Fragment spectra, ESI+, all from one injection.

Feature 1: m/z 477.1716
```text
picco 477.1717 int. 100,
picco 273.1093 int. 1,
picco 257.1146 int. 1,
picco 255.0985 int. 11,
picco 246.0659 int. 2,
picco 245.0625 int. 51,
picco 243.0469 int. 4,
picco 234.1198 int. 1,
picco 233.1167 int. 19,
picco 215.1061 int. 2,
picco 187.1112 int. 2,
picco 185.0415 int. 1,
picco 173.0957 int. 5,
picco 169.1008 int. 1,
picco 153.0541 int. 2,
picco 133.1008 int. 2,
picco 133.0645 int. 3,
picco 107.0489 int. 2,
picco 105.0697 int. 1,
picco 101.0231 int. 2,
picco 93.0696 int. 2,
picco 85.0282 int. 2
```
C22H30NaO10+; most likely C22H30O10 as [M+Na]+. No structure assigned. tR 4.9 min.
Fragment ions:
m/z 85.0282 C4H5O2+
m/z 133.0645 C9H9O+
m/z 133.1008 C10H13+
m/z 173.0957 C12H13O+
m/z 215.1061 C14H15O2+
m/z 233.1167 C14H17O3+
m/z 243.0469 C8H12NaO7+
m/z 245.0625 C8H14NaO7+
m/z 255.0985 C14H16NaO3+
m/z 477.1717 C22H30NaO10+ (precursor)

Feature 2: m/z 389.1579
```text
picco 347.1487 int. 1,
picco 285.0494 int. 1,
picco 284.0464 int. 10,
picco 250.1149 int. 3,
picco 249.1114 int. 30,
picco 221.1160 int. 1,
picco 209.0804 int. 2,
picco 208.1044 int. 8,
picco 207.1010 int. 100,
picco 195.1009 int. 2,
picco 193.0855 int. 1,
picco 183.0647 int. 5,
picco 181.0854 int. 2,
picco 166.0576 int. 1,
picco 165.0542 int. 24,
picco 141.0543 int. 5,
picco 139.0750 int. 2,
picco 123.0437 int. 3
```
C21H25O7+; most likely C21H24O7 as [M+H]+. No structure assigned. tR 4.9 min.
Fragment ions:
m/z 141.0543 C7H9O3+
m/z 165.0542 C9H9O3+
m/z 183.0647 C9H11O4+
m/z 207.1010 C12H15O3+
m/z 249.1114 C14H17O4+

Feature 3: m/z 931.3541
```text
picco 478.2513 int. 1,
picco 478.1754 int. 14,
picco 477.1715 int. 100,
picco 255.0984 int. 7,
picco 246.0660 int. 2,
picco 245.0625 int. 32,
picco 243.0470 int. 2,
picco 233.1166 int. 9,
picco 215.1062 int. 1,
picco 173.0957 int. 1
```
The ion is C44H60NaO20+. tR 4.9 min.
Fragment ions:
m/z 233.1166 C14H17O3+
m/z 245.0625 C8H14NaO7+
m/z 255.0984 C14H16NaO3+
m/z 477.1715 C22H30NaO10+

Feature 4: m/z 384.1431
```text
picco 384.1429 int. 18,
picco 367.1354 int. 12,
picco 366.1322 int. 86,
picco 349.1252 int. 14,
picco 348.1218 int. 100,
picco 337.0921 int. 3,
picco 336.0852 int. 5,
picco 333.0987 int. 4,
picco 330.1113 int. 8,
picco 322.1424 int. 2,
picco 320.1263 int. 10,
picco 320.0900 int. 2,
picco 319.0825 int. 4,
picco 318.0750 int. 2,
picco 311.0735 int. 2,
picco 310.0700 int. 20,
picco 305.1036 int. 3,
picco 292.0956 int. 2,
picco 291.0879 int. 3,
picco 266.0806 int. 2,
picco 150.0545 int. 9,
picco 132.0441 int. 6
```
C21H22NO6+; most likely C21H21NO6 as [M+H]+. No structure assigned. tR 4.9 min.
Fragment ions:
m/z 132.0441 C8H6NO+
m/z 150.0545 C8H8NO2+
m/z 310.0700 C17H12NO5+
m/z 320.1263 C20H18NO3+
m/z 330.1113 C21H16NO3+
m/z 336.0852 C19H14NO5+
m/z 348.1218 C21H18NO4+
m/z 366.1322 C21H20NO5+
m/z 384.1429 C21H22NO6+ (precursor)

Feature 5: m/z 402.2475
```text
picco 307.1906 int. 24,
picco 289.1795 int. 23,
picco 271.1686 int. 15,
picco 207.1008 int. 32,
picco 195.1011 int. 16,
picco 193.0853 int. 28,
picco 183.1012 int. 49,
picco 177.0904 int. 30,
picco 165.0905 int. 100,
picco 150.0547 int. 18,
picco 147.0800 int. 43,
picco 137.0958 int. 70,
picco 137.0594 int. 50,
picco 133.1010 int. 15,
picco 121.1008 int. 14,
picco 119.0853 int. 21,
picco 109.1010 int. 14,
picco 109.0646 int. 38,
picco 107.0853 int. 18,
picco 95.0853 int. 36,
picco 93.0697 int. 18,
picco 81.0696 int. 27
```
Ion formula probably C20H36NO7+. tR 5.0 min.
Fragment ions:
m/z 81.0696 C6H9+
m/z 93.0697 C7H9+
m/z 95.0853 C7H11+
m/z 107.0853 C8H11+
m/z 109.0646 C7H9O+
m/z 109.1010 C8H13+
m/z 119.0853 C9H11+
m/z 133.1010 C10H13+
m/z 137.0594 C8H9O2+
m/z 137.0958 C9H13O+
m/z 147.0800 C10H11O+
m/z 150.0547 C8H8NO2+
m/z 165.0905 C10H13O2+
m/z 177.0904 C11H13O2+
m/z 183.1012 C10H15O3+
m/z 193.0853 C11H13O3+
m/z 195.1011 C11H15O3+
m/z 207.1008 C12H15O3+
m/z 271.1686 C18H23O2+
m/z 289.1795 C18H25O3+
m/z 307.1906 C18H27O4+

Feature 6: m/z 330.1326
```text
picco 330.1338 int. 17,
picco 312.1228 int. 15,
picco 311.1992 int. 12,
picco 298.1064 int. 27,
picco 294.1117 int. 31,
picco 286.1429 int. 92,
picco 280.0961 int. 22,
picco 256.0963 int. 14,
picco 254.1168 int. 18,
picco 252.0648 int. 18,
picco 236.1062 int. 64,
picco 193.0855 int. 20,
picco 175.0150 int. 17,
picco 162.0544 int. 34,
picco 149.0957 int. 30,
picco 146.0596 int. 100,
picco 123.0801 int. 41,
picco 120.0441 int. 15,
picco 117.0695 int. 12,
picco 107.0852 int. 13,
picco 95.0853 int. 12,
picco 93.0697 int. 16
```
C18H20NO5+; most likely C18H19NO5 as [M+H]+. No structure assigned. tR 5.0 min.
Fragment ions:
m/z 93.0697 C7H9+
m/z 95.0853 C7H11+
m/z 107.0852 C8H11+
m/z 117.0695 C9H9+
m/z 120.0441 C7H6NO+
m/z 123.0801 C8H11O+
m/z 146.0596 C9H8NO+
m/z 149.0957 C10H13O+
m/z 162.0544 C9H8NO2+
m/z 193.0855 C11H13O3+
m/z 236.1062 C16H14NO+
m/z 252.0648 C15H10NO3+
m/z 254.1168 C16H16NO2+
m/z 256.0963 C15H14NO3+
m/z 280.0961 C17H14NO3+
m/z 286.1429 C17H20NO3+
m/z 294.1117 C18H16NO3+
m/z 298.1064 C17H16NO4+
m/z 312.1228 C18H18NO4+
m/z 330.1338 C18H20NO5+ (precursor)

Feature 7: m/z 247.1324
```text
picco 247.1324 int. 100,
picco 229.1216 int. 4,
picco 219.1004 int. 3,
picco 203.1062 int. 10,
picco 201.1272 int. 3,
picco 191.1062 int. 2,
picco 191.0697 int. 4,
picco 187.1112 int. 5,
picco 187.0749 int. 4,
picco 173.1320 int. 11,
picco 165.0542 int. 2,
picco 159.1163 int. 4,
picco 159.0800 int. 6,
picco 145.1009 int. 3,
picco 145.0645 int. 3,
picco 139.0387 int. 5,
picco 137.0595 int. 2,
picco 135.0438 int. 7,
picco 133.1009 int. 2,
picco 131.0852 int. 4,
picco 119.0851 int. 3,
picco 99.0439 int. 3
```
The ion is C15H19O3+. tR 5.2 min.
Fragment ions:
m/z 99.0439 C5H7O2+
m/z 119.0851 C9H11+
m/z 131.0852 C10H11+
m/z 133.1009 C10H13+
m/z 135.0438 C8H7O2+
m/z 137.0595 C8H9O2+
m/z 139.0387 C7H7O3+
m/z 145.0645 C10H9O+
m/z 145.1009 C11H13+
m/z 159.0800 C11H11O+
m/z 159.1163 C12H15+
m/z 165.0542 C9H9O3+
m/z 173.1320 C13H17+
m/z 187.0749 C12H11O2+
m/z 187.1112 C13H15O+
m/z 191.0697 C11H11O3+
m/z 191.1062 C12H15O2+
m/z 201.1272 C14H17O+
m/z 203.1062 C13H15O2+
m/z 219.1004 C13H15O3+
m/z 229.1216 C15H17O2+
m/z 247.1324 C15H19O3+ (precursor)

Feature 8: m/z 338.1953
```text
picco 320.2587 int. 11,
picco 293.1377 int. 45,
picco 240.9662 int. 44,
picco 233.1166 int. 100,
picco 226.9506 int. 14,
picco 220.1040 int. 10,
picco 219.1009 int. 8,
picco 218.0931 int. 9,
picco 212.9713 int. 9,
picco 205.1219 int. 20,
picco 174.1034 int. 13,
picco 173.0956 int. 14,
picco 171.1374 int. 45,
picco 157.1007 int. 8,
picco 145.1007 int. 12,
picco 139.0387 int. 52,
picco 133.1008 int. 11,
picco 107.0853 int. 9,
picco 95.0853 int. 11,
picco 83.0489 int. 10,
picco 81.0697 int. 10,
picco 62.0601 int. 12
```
The ion is C18H28NO5+. tR 5.2 min.
Fragment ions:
m/z 81.0697 C6H9+
m/z 83.0489 C5H7O+
m/z 95.0853 C7H11+
m/z 107.0853 C8H11+
m/z 133.1008 C10H13+
m/z 139.0387 C7H7O3+
m/z 145.1007 C11H13+
m/z 157.1007 C12H13+
m/z 171.1374 C10H19O2+
m/z 173.0956 C12H13O+
m/z 174.1034 C12H14O+•
m/z 205.1219 C13H17O2+
m/z 219.1009 C13H15O3+
m/z 233.1166 C14H17O3+
m/z 293.1377 C16H21O5+

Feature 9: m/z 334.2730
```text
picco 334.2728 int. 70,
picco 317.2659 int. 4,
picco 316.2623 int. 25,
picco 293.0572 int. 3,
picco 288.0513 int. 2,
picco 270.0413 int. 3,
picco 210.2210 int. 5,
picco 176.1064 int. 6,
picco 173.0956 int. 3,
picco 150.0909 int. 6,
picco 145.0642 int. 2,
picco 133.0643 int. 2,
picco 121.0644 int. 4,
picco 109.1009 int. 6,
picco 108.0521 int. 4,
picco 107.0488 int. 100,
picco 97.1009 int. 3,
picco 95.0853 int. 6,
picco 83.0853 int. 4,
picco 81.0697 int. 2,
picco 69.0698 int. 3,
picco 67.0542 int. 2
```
Level 2: 4-[(E)-3-Hydroxy-8,10-dimethyl-2-(methylamino)dodec-6-enyl]phenol | C21H35NO2 | [M+H]+ | CCC(C)CC(C)C=CCCC(O)C(Cc1ccc(O)cc1)NC Chain, branch and double-bond positions are not determined. tR 5.3 min.
Fragment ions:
m/z 67.0542 C5H7+
m/z 69.0698 C5H9+
m/z 81.0697 C6H9+
m/z 83.0853 C6H11+
m/z 95.0853 C7H11+
m/z 97.1009 C7H13+
m/z 107.0488 C7H7O+
m/z 109.1009 C8H13+
m/z 121.0644 C8H9O+
m/z 133.0643 C9H9O+
m/z 145.0642 C10H9O+
m/z 150.0909 C9H12NO+
m/z 173.0956 C12H13O+
m/z 176.1064 C11H14NO+
m/z 210.2210 C14H28N+
m/z 316.2623 C21H34NO+
m/z 334.2728 C21H36NO2+ (precursor)

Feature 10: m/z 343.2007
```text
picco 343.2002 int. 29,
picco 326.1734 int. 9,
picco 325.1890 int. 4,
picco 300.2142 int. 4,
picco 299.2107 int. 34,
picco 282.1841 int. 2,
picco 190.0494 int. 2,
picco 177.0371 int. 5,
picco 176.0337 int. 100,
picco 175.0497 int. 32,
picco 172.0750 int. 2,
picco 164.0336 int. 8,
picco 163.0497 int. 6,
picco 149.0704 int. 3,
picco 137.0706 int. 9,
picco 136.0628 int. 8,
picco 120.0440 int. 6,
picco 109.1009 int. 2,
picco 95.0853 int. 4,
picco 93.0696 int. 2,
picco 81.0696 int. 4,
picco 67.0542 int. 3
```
C20H27N2O3+; most likely C20H26N2O3 as [M+H]+. No structure assigned. tR 5.3 min.
Fragment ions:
m/z 81.0696 C6H9+
m/z 120.0440 C7H6NO+
m/z 137.0706 C7H9N2O+
m/z 163.0497 C8H7N2O2+
m/z 164.0336 C8H6NO3+
m/z 175.0497 C9H7N2O2+
m/z 176.0337 C9H6NO3+
m/z 299.2107 C19H27N2O+
m/z 326.1734 C20H24NO3+
m/z 343.2002 C20H27N2O3+ (precursor)

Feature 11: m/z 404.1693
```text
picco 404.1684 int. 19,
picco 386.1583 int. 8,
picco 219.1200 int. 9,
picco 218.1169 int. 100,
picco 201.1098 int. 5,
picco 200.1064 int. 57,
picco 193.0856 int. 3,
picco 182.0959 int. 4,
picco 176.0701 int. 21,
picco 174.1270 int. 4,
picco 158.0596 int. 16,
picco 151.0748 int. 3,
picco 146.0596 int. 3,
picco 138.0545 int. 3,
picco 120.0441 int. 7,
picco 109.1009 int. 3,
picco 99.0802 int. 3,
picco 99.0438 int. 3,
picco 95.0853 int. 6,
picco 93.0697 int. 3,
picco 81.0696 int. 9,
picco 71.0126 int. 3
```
The ion is C21H26NO7+. tR 5.3 min.
Fragment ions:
m/z 81.0696 C6H9+
m/z 95.0853 C7H11+
m/z 120.0441 C7H6NO+
m/z 158.0596 C10H8NO+
m/z 176.0701 C10H10NO2+
m/z 182.0959 C13H12N+
m/z 200.1064 C13H14NO+
m/z 218.1169 C13H16NO2+
m/z 386.1583 C21H24NO6+
m/z 404.1684 C21H26NO7+ (precursor)

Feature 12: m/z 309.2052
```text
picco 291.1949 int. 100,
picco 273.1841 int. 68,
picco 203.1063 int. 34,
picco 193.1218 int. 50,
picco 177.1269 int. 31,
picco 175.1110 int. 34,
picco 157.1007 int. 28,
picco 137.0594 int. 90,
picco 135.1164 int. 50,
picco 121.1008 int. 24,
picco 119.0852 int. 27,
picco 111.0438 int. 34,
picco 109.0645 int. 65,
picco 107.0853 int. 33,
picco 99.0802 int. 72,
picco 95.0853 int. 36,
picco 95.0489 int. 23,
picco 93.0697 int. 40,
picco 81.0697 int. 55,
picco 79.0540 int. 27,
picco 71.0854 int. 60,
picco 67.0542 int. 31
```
Level 3: related to FA 18:3;O, with +O -H2 (+13.9793 Da). Likely C18H28O4, observed as [M+H]+. The formula is firmer than the structure. tR 5.3 min.
Fragment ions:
m/z 67.0542 C5H7+
m/z 71.0854 C5H11+
m/z 79.0540 C6H7+
m/z 81.0697 C6H9+
m/z 93.0697 C7H9+
m/z 95.0489 C6H7O+
m/z 95.0853 C7H11+
m/z 99.0802 C6H11O+
m/z 107.0853 C8H11+
m/z 109.0645 C7H9O+
m/z 111.0438 C6H7O2+
m/z 119.0852 C9H11+
m/z 135.1164 C10H15+
m/z 175.1110 C12H15O+
m/z 177.1269 C12H17O+
m/z 193.1218 C12H17O2+
m/z 291.1949 C18H27O3+

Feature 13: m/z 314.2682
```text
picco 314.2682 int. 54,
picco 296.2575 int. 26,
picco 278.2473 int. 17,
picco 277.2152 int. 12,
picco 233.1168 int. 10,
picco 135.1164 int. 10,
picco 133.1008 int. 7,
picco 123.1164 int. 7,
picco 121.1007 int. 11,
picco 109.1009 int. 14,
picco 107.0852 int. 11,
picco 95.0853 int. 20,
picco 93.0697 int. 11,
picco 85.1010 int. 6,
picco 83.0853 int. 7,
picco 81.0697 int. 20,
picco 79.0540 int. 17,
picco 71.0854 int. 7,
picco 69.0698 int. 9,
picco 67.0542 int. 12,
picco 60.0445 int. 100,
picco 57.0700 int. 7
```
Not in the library, but it fragments like 3-hydroxyhexadecanoyl glycine (CCCCCCCCCCCCCC(O)CC(=O)NCC(=O)O) offset by -15.9949 = -O. That gives C18H35NO3 ([M+H]+). The link is tentative. tR 5.4 min.
Fragment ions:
m/z 57.0700 C4H9+
m/z 60.0445 C2H6NO+
m/z 67.0542 C5H7+
m/z 69.0698 C5H9+
m/z 71.0854 C5H11+
m/z 79.0540 C6H7+
m/z 81.0697 C6H9+
m/z 83.0853 C6H11+
m/z 85.1010 C6H13+
m/z 93.0697 C7H9+
m/z 95.0853 C7H11+
m/z 107.0852 C8H11+
m/z 109.1009 C8H13+
m/z 123.1164 C9H15+
m/z 135.1164 C10H15+
m/z 296.2575 C18H34NO2+
m/z 314.2682 C18H36NO3+ (precursor)

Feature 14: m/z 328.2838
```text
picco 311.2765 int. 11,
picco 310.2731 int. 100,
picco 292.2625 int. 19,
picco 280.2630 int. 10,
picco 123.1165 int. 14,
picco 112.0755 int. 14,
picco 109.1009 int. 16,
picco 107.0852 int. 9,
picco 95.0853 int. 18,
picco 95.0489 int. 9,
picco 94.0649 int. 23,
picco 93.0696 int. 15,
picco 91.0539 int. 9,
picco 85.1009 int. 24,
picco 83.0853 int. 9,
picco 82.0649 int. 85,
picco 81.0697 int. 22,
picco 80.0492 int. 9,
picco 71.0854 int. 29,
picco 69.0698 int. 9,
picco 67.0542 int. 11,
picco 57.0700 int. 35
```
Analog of SPB 17:1;O2; mass difference +42.0106, +C2H2O. That gives C19H37NO3 ([M+H]+). The link is tentative. tR 5.4 min.
Fragment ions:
m/z 57.0700 C4H9+
m/z 67.0542 C5H7+
m/z 69.0698 C5H9+
m/z 71.0854 C5H11+
m/z 81.0697 C6H9+
m/z 82.0649 C5H8N+
m/z 83.0853 C6H11+
m/z 85.1009 C6H13+
m/z 91.0539 C7H7+
m/z 93.0696 C7H9+
m/z 95.0489 C6H7O+
m/z 95.0853 C7H11+
m/z 107.0852 C8H11+
m/z 109.1009 C8H13+
m/z 112.0755 C6H10NO+
m/z 123.1165 C9H15+
m/z 280.2630 C18H34NO+
m/z 292.2625 C19H34NO+
m/z 310.2731 C19H36NO2+

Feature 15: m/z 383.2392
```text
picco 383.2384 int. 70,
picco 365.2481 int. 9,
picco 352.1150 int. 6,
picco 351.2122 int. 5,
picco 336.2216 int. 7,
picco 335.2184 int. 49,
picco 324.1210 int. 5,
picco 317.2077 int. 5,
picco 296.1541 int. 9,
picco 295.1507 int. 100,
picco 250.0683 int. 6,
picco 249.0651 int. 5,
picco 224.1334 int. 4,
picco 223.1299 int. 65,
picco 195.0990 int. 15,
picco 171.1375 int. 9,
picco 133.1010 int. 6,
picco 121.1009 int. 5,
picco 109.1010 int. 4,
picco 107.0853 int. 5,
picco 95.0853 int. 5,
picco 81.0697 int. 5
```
C19H36NaO6+; most likely C19H36O6 as [M+Na]+. No structure assigned. tR 5.4 min.
Fragment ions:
m/z 81.0697 C6H9+
m/z 95.0853 C7H11+
m/z 107.0853 C8H11+
m/z 133.1010 C10H13+
m/z 171.1375 C10H19O2+
m/z 195.0990 C9H16NaO3+
m/z 223.1299 C11H20NaO3+
m/z 295.1507 C14H24NaO5+
m/z 335.2184 C18H32NaO4+
m/z 351.2122 C18H32NaO5+
m/z 383.2384 C19H36NaO6+ (precursor)

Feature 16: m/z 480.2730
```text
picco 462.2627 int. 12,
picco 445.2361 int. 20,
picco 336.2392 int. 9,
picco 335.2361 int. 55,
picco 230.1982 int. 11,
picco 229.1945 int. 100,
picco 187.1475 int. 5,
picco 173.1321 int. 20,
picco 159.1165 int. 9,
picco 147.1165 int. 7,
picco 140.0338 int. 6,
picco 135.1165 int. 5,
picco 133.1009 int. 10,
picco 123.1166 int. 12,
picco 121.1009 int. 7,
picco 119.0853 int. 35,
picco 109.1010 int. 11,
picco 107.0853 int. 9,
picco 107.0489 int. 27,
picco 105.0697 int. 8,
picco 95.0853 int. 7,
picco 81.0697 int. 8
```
The ion is C29H38NO5+. tR 5.4 min.
Fragment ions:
m/z 81.0697 C6H9+
m/z 95.0853 C7H11+
m/z 105.0697 C8H9+
m/z 107.0489 C7H7O+
m/z 107.0853 C8H11+
m/z 109.1010 C8H13+
m/z 119.0853 C9H11+
m/z 123.1166 C9H15+
m/z 133.1009 C10H13+
m/z 135.1165 C10H15+
m/z 140.0338 C6H6NO3+
m/z 147.1165 C11H15+
m/z 159.1165 C12H15+
m/z 173.1321 C13H17+
m/z 187.1475 C14H19+
m/z 229.1945 C17H25+
m/z 335.2361 C24H31O+
m/z 445.2361 C29H33O4+
m/z 462.2627 C29H36NO4+

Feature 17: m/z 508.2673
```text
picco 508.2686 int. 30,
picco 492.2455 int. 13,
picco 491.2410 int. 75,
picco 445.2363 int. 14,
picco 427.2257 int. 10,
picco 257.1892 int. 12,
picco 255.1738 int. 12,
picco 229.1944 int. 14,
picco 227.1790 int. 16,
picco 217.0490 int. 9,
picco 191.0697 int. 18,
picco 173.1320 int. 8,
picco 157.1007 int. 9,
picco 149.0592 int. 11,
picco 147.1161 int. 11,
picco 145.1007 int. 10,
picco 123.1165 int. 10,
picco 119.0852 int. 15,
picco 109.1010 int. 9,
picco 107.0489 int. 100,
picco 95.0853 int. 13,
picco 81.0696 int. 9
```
C30H38NO6+; most likely C30H34O6 as [M+NH4]+. No structure assigned. tR 5.5 min.
Fragment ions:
m/z 81.0696 C6H9+
m/z 95.0853 C7H11+
m/z 107.0489 C7H7O+
m/z 109.1010 C8H13+
m/z 119.0852 C9H11+
m/z 123.1165 C9H15+
m/z 145.1007 C11H13+
m/z 147.1161 C11H15+
m/z 149.0592 C9H9O2+
m/z 157.1007 C12H13+
m/z 173.1320 C13H17+
m/z 191.0697 C11H11O3+
m/z 217.0490 C12H9O4+
m/z 227.1790 C17H23+
m/z 229.1944 C17H25+
m/z 255.1738 C18H23O+
m/z 257.1892 C18H25O+
m/z 427.2257 C29H31O3+
m/z 445.2363 C29H33O4+
m/z 491.2410 C30H35O6+
m/z 508.2686 C30H38NO6+ (precursor)

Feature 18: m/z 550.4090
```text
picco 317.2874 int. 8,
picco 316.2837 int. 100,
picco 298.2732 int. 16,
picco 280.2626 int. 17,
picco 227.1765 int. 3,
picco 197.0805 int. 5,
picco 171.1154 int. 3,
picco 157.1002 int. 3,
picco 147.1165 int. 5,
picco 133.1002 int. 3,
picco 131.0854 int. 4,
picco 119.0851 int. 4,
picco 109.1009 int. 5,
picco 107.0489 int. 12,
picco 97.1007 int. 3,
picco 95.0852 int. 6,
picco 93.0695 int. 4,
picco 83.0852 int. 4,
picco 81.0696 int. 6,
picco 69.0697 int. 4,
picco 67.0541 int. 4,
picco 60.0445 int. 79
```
The ion is C32H56NO6+. tR 5.6 min.
Fragment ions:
m/z 60.0445 C2H6NO+
m/z 67.0541 C5H7+
m/z 69.0697 C5H9+
m/z 81.0696 C6H9+
m/z 95.0852 C7H11+
m/z 107.0489 C7H7O+
m/z 109.1009 C8H13+
m/z 119.0851 C9H11+
m/z 131.0854 C10H11+
m/z 147.1165 C11H15+
m/z 197.0805 C10H13O4+
m/z 280.2626 C18H34NO+
m/z 298.2732 C18H36NO2+
m/z 316.2837 C18H38NO3+

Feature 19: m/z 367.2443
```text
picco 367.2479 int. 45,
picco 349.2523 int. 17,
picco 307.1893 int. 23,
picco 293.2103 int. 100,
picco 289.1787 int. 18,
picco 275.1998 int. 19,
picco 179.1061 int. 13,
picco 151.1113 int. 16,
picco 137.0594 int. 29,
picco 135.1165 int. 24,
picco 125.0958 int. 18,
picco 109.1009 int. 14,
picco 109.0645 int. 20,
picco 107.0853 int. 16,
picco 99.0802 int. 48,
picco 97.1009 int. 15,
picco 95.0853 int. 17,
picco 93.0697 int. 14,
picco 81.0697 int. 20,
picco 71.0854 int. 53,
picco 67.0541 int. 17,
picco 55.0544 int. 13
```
The ion is C19H36NaO5+. Another ion of the same compound would help confirm this. tR 5.7 min.
Fragment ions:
m/z 55.0544 C4H7+
m/z 67.0541 C5H7+
m/z 71.0854 C5H11+
m/z 81.0697 C6H9+
m/z 93.0697 C7H9+
m/z 95.0853 C7H11+
m/z 97.1009 C7H13+
m/z 99.0802 C6H11O+
m/z 107.0853 C8H11+
m/z 109.0645 C7H9O+
m/z 109.1009 C8H13+
m/z 125.0958 C8H13O+
m/z 135.1165 C10H15+
m/z 137.0594 C8H9O2+
m/z 151.1113 C10H15O+
m/z 179.1061 C11H15O2+
m/z 275.1998 C18H27O2+
m/z 293.2103 C18H29O3+
m/z 367.2479 C19H36NaO5+ (precursor)

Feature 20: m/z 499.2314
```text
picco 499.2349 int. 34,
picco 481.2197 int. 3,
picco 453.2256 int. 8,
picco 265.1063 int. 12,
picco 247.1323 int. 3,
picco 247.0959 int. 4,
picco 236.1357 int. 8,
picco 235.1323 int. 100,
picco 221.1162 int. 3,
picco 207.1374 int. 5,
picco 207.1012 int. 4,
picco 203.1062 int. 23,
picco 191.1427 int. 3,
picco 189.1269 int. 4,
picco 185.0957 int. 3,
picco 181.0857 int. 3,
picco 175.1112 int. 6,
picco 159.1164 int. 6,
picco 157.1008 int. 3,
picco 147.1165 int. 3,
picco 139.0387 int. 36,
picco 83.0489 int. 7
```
The ion is C28H35O8+. tR 5.7 min.
Fragment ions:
m/z 83.0489 C5H7O+
m/z 139.0387 C7H7O3+
m/z 159.1164 C12H15+
m/z 175.1112 C12H15O+
m/z 189.1269 C13H17O+
m/z 203.1062 C13H15O2+
m/z 207.1374 C13H19O2+
m/z 235.1323 C14H19O3+
m/z 247.0959 C14H15O4+
m/z 265.1063 C14H17O5+
m/z 453.2256 C27H33O6+
m/z 499.2349 C28H35O8+ (precursor)

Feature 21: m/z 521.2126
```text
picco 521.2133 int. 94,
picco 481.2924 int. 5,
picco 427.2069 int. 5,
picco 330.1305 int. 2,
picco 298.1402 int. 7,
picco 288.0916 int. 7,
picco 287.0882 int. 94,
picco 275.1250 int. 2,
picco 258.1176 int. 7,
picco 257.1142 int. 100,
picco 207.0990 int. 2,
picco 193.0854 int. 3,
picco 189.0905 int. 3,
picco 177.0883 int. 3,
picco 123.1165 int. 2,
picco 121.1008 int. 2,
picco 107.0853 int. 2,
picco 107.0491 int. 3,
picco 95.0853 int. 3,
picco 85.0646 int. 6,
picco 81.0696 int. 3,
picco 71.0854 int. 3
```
C28H34NaO8+; most likely C28H34O8 as [M+Na]+. No structure assigned. tR 5.7 min.
Fragment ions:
m/z 85.0646 C5H9O+
m/z 257.1142 C14H18NaO3+
m/z 287.0882 C14H16NaO5+
m/z 521.2133 C28H34NaO8+ (precursor)

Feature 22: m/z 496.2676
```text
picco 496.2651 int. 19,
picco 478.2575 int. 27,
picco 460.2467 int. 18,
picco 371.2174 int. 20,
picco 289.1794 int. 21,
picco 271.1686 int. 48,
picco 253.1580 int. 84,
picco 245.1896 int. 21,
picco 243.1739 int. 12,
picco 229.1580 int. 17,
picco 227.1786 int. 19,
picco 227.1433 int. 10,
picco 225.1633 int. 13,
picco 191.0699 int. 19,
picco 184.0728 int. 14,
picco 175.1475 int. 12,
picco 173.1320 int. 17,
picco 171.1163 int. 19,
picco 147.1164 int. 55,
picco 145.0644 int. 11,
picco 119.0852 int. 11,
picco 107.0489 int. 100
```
The ion is C29H38NO6+. tR 5.9 min.
Fragment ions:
m/z 107.0489 C7H7O+
m/z 119.0852 C9H11+
m/z 145.0644 C10H9O+
m/z 147.1164 C11H15+
m/z 171.1163 C13H15+
m/z 173.1320 C13H17+
m/z 175.1475 C13H19+
m/z 184.0728 C9H12O4+•
m/z 191.0699 C11H11O3+
m/z 225.1633 C17H21+
m/z 227.1433 C16H19O+
m/z 227.1786 C17H23+
m/z 229.1580 C16H21O+
m/z 243.1739 C17H23O+
m/z 245.1896 C17H25O+
m/z 253.1580 C18H21O+
m/z 271.1686 C18H23O2+
m/z 289.1794 C18H25O3+
m/z 460.2467 C29H34NO4+
m/z 478.2575 C29H36NO5+
m/z 496.2651 C29H38NO6+ (precursor)

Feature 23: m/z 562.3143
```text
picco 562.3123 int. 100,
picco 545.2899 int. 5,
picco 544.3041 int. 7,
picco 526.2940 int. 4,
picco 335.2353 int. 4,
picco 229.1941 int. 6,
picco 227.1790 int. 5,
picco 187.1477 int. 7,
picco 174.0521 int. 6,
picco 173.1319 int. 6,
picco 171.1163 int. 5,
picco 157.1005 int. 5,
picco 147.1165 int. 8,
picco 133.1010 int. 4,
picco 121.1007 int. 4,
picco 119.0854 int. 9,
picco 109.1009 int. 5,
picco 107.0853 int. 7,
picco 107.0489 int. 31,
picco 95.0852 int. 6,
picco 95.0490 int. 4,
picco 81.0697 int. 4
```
Ion formula probably C34H44NO6+. tR 5.9 min.
Fragment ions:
m/z 81.0697 C6H9+
m/z 95.0490 C6H7O+
m/z 95.0852 C7H11+
m/z 107.0489 C7H7O+
m/z 107.0853 C8H11+
m/z 109.1009 C8H13+
m/z 119.0854 C9H11+
m/z 133.1010 C10H13+
m/z 147.1165 C11H15+
m/z 157.1005 C12H13+
m/z 171.1163 C13H15+
m/z 173.1319 C13H17+
m/z 187.1477 C14H19+
m/z 227.1790 C17H23+
m/z 229.1941 C17H25+
m/z 335.2353 C24H31O+
m/z 526.2940 C34H40NO4+
m/z 544.3041 C34H42NO5+
m/z 545.2899 C34H41O6+
m/z 562.3123 C34H44NO6+ (precursor)

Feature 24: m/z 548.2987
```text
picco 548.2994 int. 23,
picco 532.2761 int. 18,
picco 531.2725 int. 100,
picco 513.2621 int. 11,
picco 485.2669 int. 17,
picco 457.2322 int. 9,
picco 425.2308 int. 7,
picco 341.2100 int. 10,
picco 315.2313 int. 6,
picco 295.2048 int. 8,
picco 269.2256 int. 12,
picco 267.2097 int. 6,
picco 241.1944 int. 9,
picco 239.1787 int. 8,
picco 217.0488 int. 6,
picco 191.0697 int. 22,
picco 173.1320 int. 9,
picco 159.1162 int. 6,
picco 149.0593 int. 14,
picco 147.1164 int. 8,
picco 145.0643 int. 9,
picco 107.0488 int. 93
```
Ion formula probably C33H42NO6+. tR 6.0 min.
Fragment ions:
m/z 107.0488 C7H7O+
m/z 145.0643 C10H9O+
m/z 147.1164 C11H15+
m/z 149.0593 C9H9O2+
m/z 159.1162 C12H15+
m/z 173.1320 C13H17+
m/z 191.0697 C11H11O3+
m/z 217.0488 C12H9O4+
m/z 239.1787 C18H23+
m/z 241.1944 C18H25+
m/z 267.2097 C20H27+
m/z 269.2256 C20H29+
m/z 295.2048 C21H27O+
m/z 315.2313 C21H31O2+
m/z 341.2100 C22H29O3+
m/z 425.2308 C26H33O5+
m/z 485.2669 C32H37O4+
m/z 513.2621 C33H37O5+
m/z 531.2725 C33H39O6+
m/z 548.2994 C33H42NO6+ (precursor)

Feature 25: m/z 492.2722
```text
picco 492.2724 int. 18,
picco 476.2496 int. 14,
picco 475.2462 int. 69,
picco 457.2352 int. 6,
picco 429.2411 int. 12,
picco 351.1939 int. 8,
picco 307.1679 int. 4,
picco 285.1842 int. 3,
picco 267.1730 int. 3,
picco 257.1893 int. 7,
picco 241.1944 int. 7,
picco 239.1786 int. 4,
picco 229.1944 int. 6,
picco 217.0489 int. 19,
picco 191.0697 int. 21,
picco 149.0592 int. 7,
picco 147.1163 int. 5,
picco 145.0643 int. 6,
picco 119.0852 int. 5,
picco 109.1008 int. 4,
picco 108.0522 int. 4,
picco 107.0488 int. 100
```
The ion is C30H38NO5+. tR 6.1 min.
Fragment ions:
m/z 107.0488 C7H7O+
m/z 109.1008 C8H13+
m/z 119.0852 C9H11+
m/z 145.0643 C10H9O+
m/z 147.1163 C11H15+
m/z 149.0592 C9H9O2+
m/z 191.0697 C11H11O3+
m/z 217.0489 C12H9O4+
m/z 229.1944 C17H25+
m/z 239.1786 C18H23+
m/z 241.1944 C18H25+
m/z 257.1893 C18H25O+
m/z 307.1679 C21H23O2+
m/z 351.1939 C23H27O3+
m/z 429.2411 C29H33O3+
m/z 457.2352 C30H33O4+
m/z 475.2462 C30H35O5+
m/z 492.2724 C30H38NO5+ (precursor)

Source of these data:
Source: Alternaria
Acquired on: Q Exactive
Preparation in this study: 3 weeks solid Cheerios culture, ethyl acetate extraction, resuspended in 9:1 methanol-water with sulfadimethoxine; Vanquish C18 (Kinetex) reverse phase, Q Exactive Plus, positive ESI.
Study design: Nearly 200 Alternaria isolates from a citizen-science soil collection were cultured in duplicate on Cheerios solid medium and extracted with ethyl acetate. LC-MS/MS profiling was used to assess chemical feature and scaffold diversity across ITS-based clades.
Extract: ethyl acetate
Material: fungal culture extract
Method: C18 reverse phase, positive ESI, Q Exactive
Time: 3 weeks
Data set: Chemical and Genetic Fungal Diversity
